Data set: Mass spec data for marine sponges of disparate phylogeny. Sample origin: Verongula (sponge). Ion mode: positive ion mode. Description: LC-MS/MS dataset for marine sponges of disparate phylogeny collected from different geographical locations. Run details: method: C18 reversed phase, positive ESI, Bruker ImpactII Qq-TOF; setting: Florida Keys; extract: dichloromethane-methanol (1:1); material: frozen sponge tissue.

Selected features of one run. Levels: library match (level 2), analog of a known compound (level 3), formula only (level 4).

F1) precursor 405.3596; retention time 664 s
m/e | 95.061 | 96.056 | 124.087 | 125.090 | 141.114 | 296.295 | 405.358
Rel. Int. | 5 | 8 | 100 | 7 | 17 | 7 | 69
Likely formula C24H44N4O ([M+H]+, ion C24H45N4O+). Estimated probability 0.98.
Structure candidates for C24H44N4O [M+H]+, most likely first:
CCCCCCCCC=CCCCCCCCC(=O)NCCCc1cnc(N)[nH]1 (in silico) (0.20)
not listed (0.80)

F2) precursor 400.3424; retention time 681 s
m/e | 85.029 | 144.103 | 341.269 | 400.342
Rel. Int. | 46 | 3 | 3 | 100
Level 3: CAR 16:0 | C23H45NO4 | [M+H]+.

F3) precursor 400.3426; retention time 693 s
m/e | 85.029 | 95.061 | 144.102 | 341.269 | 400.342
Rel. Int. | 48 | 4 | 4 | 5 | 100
The ion is C23H46NO4+. Likely class: Fatty Acyls. Estimated probability 1.00.

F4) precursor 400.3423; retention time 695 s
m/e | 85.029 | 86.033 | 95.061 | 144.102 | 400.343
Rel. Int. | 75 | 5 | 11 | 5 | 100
The ion is C23H46NO4+. Likely class: Fatty Acyls. Estimated probability 1.00.

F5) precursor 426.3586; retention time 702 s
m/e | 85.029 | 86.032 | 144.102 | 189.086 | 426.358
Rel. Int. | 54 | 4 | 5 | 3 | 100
The ion is C25H48NO4+. Likely class: Fatty Acyls. Estimated probability 1.00.

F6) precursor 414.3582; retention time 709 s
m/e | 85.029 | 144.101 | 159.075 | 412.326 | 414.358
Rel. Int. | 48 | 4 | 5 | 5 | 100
The ion is C24H48NO4+. Estimated probability 0.99.

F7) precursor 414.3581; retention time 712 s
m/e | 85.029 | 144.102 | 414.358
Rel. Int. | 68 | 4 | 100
CAR 17:0, C24H47NO4, [M+H]+; acylcarnitine by its class-specific fragments.

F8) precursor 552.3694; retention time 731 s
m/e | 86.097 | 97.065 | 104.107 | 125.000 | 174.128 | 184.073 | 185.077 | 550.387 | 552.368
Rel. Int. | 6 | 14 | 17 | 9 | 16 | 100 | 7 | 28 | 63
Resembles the [M+H]+ spectrum of LPC 18:1 (m/z 522.3554); the precursor differs by +CH2O. That gives C27H54NO8P ([M+H]+). Treat the relationship as a lead only.

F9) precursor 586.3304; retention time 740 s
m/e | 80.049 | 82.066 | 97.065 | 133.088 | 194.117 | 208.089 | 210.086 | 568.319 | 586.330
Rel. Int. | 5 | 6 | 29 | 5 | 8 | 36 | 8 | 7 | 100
Formula C33H40FN7O2 ([M+H]+), rings plus double bonds: 17. No structure assigned.

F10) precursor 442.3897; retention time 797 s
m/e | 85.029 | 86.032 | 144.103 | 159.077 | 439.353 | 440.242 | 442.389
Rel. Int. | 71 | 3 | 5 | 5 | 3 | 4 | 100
The ion is C26H52NO4+. Likely class: Fatty Acyls. Estimated probability 1.00.

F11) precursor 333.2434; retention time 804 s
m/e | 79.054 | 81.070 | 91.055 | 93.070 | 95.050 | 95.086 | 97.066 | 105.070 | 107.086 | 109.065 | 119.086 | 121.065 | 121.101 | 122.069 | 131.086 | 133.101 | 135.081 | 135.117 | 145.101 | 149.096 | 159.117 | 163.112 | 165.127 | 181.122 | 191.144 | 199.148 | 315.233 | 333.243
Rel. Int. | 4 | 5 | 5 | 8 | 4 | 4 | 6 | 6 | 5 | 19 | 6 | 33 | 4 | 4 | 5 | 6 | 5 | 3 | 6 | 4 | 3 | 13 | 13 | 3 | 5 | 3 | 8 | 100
Likely formula C21H32O3 ([M+H]+, ion C21H33O3+). Estimated probability 0.73.

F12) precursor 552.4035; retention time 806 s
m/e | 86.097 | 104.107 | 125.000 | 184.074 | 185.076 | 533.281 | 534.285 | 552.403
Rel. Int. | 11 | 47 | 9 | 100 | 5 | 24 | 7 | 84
[M+H]+ of LPC 20:0, C28H58NO7P (rule-based lipid annotation).

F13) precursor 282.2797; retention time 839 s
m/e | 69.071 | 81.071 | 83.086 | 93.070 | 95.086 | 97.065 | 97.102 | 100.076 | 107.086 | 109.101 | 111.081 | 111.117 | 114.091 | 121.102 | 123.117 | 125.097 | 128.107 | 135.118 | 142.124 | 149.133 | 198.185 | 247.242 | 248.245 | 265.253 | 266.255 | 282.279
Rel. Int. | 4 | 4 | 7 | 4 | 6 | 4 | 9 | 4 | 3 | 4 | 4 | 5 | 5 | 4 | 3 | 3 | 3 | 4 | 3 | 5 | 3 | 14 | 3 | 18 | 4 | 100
FA 18:1 amide, C18H35NO, [M+H]+ (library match). Double-bond position and branching are not determined.

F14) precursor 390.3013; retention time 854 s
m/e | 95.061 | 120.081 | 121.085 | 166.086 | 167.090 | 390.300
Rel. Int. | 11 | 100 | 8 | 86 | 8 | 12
Neutral formula C24H39NO3 ([M+H]+); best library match Phe-C15:0, SMILES CCCCCCCCCCCCCCC(=O)NC(Cc1ccccc1)C(=O)O. Branching and double-bond position are not determined by this spectrum.

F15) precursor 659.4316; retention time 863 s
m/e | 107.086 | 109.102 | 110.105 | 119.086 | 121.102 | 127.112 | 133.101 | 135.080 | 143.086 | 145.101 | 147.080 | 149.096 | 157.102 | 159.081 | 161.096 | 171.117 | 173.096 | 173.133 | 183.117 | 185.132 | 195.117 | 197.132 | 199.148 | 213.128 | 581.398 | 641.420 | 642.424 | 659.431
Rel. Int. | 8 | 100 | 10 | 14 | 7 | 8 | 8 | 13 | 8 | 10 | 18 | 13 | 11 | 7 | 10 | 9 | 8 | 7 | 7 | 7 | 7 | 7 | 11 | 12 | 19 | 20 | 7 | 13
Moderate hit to Fucoxanthin, CC(=O)OC1CC(C)(C)C(=C=CC(C)=CC=CC(C)=CC=CC=C(C)C=CC=C(C)C(=O)CC23OC2(C)CC(O)CC3(C)C)C(C)(O)C1; C42H58O6 as [M+H]+. The formula is firmer than the structure. Compound class: Lipids and lipid-like molecules / Prenol lipids.

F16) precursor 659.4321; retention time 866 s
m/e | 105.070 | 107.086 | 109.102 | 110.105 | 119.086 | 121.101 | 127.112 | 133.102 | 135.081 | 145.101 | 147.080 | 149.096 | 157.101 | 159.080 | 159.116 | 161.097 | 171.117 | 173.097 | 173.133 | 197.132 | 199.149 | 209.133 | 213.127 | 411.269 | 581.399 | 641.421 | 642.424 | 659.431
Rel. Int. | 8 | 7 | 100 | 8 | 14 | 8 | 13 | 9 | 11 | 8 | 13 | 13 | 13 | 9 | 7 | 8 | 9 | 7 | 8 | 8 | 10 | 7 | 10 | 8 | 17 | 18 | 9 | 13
Tentative: Fucoxanthin (C42H58O6, [M+H]+), CC(=O)OC1CC(C)(C)C(=C=CC(C)=CC=CC(C)=CC=CC=C(C)C=CC=C(C)C(=O)CC23OC2(C)CC(O)CC3(C)C)C(C)(O)C1, or a close isomer.

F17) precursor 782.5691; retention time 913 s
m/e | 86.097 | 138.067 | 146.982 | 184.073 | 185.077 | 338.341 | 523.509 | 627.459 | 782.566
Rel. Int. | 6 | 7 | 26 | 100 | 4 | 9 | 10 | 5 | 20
The ion is C42H82NNaO8P+. Likely class: Glycerophospholipids. Estimated probability 0.95.

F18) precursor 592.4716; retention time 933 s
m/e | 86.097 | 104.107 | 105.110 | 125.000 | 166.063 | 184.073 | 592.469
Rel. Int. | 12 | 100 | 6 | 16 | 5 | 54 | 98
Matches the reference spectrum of LPC O-24:1: C32H66NO6P, ion [M+H]+.

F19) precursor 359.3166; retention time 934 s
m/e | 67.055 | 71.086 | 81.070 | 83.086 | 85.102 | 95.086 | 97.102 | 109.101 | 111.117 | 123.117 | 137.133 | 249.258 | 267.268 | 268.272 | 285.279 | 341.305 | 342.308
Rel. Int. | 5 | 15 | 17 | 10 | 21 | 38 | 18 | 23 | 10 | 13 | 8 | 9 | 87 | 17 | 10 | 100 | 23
Level 3: C21H42O4 | [M+H]+ | MG 18:0 or isomer.

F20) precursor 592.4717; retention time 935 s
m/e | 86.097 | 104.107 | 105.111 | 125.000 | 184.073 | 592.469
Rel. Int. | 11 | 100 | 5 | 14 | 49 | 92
Lipid LPC O-24:1 (C32H66NO6P, [M+H]+), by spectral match. Belongs to ether lysophosphatidylcholine.

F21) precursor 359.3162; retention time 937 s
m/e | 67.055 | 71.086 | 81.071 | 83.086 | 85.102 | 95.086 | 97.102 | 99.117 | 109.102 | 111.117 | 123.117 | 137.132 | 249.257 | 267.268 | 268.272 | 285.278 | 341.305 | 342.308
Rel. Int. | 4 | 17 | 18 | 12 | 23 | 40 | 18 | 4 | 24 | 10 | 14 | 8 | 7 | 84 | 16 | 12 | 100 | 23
[M+H]+ of C21H42O4. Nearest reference: MG 18:0; the fit is partial. Branching and the place of the chain on the backbone are not determined.

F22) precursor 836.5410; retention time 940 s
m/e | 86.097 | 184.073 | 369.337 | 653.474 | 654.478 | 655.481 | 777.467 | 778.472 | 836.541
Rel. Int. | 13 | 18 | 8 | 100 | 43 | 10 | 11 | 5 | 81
Likely formula C44H80NO10P ([M+Na]+, ion C44H80NNaO10P+). Estimated probability 0.91.
